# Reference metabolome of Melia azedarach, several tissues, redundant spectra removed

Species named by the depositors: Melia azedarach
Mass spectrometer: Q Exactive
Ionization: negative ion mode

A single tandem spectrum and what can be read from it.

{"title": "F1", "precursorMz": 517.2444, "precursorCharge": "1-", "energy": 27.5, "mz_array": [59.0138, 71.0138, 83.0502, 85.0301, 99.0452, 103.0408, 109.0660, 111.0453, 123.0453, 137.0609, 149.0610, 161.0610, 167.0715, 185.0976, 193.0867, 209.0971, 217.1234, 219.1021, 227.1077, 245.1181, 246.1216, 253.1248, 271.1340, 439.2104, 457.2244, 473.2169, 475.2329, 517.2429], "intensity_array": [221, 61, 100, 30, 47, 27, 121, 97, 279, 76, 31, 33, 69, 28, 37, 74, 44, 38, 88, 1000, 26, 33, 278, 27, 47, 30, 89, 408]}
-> Likely formula C28H38O9 ([M-H]-, ion C28H37O9-). Confidence 0.92.
Peak assignments: 517.2429 = C28H37O9- (precursor) | 457.2244 = C26H33O7- loss of C2H4O2 | 271.1340 = C17H19O3- | 245.1181 = C15H17O3- | 227.1077 = C15H15O2- | 217.1234 = C14H17O2- | 209.0971 = C15H13O- | 167.0715 = C9H11O3- | 137.0609 = C8H9O2- | 123.0453 = C7H7O2- | 111.0453 = C6H7O2- | 109.0660 = C7H9O- | 99.0452 = C5H7O2- | 83.0502 = C5H7O- | 71.0138 = C3H3O2- | 59.0138 = C2H3O2-
